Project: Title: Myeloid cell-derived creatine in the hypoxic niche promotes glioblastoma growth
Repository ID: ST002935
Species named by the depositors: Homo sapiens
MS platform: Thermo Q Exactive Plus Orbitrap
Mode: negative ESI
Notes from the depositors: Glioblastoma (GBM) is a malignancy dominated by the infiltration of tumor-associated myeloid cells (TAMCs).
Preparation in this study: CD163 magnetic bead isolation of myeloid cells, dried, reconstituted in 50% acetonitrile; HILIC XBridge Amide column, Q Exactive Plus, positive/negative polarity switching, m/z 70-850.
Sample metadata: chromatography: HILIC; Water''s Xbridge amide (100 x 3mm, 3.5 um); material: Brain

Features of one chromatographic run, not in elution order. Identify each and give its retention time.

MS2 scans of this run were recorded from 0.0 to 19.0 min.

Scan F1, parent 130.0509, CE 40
130.0507 96 C5H8NO3- (precursor)
88.0407 97 C3H6NO2- (C2H2O lost)
61.9882 100
51.9915 61
Scan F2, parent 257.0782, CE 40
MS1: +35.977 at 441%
221.0602 25
214.0719 74 C9H12NO5- (HNCO lost)
183.7785 8
124.0405 100 C6H6NO2- (C4H7NO4 lost)
123.0346 50
122.0329 36
121.0294 79 C7H5O2- (C3H8N2O4 lost)
114.9366 8
112.8416 7
109.0166 11 C5H3NO2-•
88.0404 9 C3H6NO2- (C7H7NO4 lost)
59.0137 55 C2H3O2- (C8H10N2O4 lost)
55.9155 6
Scan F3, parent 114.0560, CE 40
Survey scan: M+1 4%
114.0559 100 C5H8NO2- (precursor)
97.0293 13 C5H5O2- (NH3 lost)
84.0453 1 C4H6NO- (CH2O lost)
71.9437 1
71.0138 12 C3H3O2- (C2H5N lost)
69.9987 2
69.0346 12 C4H5O- (CH3NO lost)
68.9957 2
66.0348 2 C4H4N- (CH4O2 lost)
51.9493 1
Scan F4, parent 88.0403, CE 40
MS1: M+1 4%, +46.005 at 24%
88.0403 100 C3H6NO2- (precursor)
71.0138 10 C3H3O2- (NH3 lost)
65.8904 1
59.0135 2 C2H3O2- (CH3N lost)
53.8998 1
Scan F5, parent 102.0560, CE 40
102.0560 100 C4H8NO2- (precursor)
85.0297 7 C4H5O2- (NH3 lost)
84.0454 7 C4H6NO- (H2O lost)
64.0054 4
59.0136 5 C2H3O2- (C2H5N lost)
52.0278 3
Scan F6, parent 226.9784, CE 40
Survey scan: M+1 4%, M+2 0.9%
112.9854 100 C2F3O2- (C2HF3O2 lost)
68.9957 74 CF3- (C3HF3O4 lost)
Scan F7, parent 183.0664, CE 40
180.9898 23
139.1121 67
139.0764 35 C8H11O2- (CO2 lost)
137.0976 32
121.0525 25
109.0292 100 C6H5O2- (C3H6O2 lost)
99.0446 40 C5H7O2- (C4H4O2 lost)
85.0297 45 C4H5O2- (C5H6O2 lost)
84.9510 48
68.9953 21
59.0136 59 C2H3O2- (C7H8O2 lost)
Scan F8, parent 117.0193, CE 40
117.0196 11 C4H5O4- (precursor)
89.0244 13 C3H5O3- (CO lost)
74.0247 6
73.0294 13 C3H5O2- (CO2 lost)
72.0091 5
71.0501 5
71.0137 12 C3H3O2- (CH2O2 lost)
59.0136 100 C2H3O2- (C2H2O2 lost)
Scan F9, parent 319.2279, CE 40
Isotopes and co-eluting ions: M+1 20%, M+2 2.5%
301.2166 11 C20H29O2- (H2O lost)
299.2947 7
257.2271 31 C19H29- (CH2O3 lost)
254.0959 7
229.1956 7 C17H25- (C3H6O3 lost)
203.1805 18 C15H23- (C5H8O3 lost)
189.1649 8 C14H21- (C6H10O3 lost)
179.1069 23 C11H15O2- (C9H16O lost)
177.0919 9 C11H13O2- (C9H18O lost)
167.1077 8
163.1476 7
163.1135 11 C11H15O- (C9H16O2 lost)
153.1285 8 C10H17O- (C10H14O2 lost)
135.1175 12 C10H15- (C10H16O3 lost)
107.0864 14 C8H11-
88.1025 5
69.0344 8 C4H5O-
59.0136 100 C2H3O2-
Scan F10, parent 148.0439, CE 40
148.0427 29 C5H10NO2S- (precursor)
128.1534 6
106.0042 7
103.9569 11
100.0402 17 C4H6NO2- (CH4S lost)
59.9712 8
57.9754 100 CNS- (C4H10O2 lost)
Scan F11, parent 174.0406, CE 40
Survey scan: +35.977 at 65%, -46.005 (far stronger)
155.9471 34
148.8830 21
131.0347 19 C5H7O4- (HNCO lost)
130.0658 22
112.0039 22 C4H2NO3- (C2H6O2 lost)
87.0086 100 C3H3O3- (C3H5NO2 lost)
82.8811 20
59.0136 23 C2H3O2- (C4H5NO3 lost)
Scan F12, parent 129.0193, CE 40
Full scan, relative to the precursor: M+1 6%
129.0192 16 C5H5O4- (precursor)
85.0294 100 C4H5O2- (CO2 lost)
73.0295 16 C3H5O2- (C2O2 lost)
Scan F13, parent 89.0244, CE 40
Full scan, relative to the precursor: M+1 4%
89.0243 100 C3H5O3- (precursor)
71.0137 6 C3H3O2- (H2O lost)
52.0575 2
50.0210 2

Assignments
F1 (130.0509): Ion formula C5H8NO3-; adduct and structure open. Retention time: 4.32 min.
F2 (257.0782): Likely formula C10H14N2O6 ([M-H]-, ion C10H13N2O6-). Retention time: 4.64 min.
Ranked candidates for C10H14N2O6 [M-H]-: 20% 5-Hydroxymethyl-deoxyuridine, O=c1[nH]c(=O)n(C2CC(O)C(CO)O2)cc1CO; 9% 5-Methyluridine, Cc1cn(C2OC(CO)C(O)C2O)c(=O)[nH]c1=O; 4% 1-Methylpseudouridine, Cn1cc(C2OC(CO)C(O)C2O)c(=O)[nH]c1=O; 3% O=c1ccn(C2OC(CO)C(O)C2CO)c(=O)[nH]1; 64% none of these
F3 (114.0560): Likely formula C5H9NO2 ([M-H]-, ion C5H8NO2-). Class: Carboxylic acids and derivatives. Retention time: 4.77 min.
Ranked candidates for C5H9NO2 [M-H]-: 22% Allylglycine, C=CCC(N)C(=O)O; 10% 3-aminocyclobutane-1-carboxylic acid, NC1CC(C(=O)O)C1; 7% 2-aminocyclobutane-1-carboxylic acid, NC1CCC1C(=O)O; 61% none of these
F4 (88.0403): Ion formula C3H6NO2-; adduct and structure open. Retention time: 4.94 min.
F5 (102.0560): Likely formula C4H9NO2 ([M-H]-, ion C4H8NO2-). Retention time: 4.81 min.
Ranked candidates for C4H9NO2 [M-H]-: 30% Dimethylglycine, CN(C)CC(=O)O; 70% none of these
F6 (226.9784): Ion formula C4HF6O4-; adduct and structure open. Retention time: 3.34 min.
F7 (183.0664): Ion formula C9H11O4-; adduct and structure open. Confidence 0.95. Retention time: 3.66 min.
F8 (117.0193): Ion formula C4H5O4-; adduct and structure open. Retention time: 4.25 min.
F9 (319.2279): Level 3: C20H32O3 | [M-H]- | FA 20:4;O or isomer. The places of the oxygens and of any double bond are not determined. Retention time: 3.30 min.
F10 (148.0439): Likely formula C5H11NO2S ([M-H]-, ion C5H10NO2S-). Retention time: 3.24 min.
F11 (174.0406): Ion formula C6H8NO5-; adduct and structure open. Retention time: 3.92 min.
F12 (129.0193): Ion formula C5H5O4-; adduct and structure open. Confidence 1.00. Retention time: 4.90 min.
F13 (89.0244): Likely formula C3H6O3 ([M-H]-, ion C3H5O3-). Retention time: 4.35 min.
Ranked candidates for C3H6O3 [M-H]-: 30% Dihydroxyacetone, O=C(CO)CO; 8% Glyceraldehyde, O=CC(O)CO; 5% Lactic acid, CC(O)C(=O)O; 4% Methoxyacetic acid, COCC(=O)O; 53% none of these
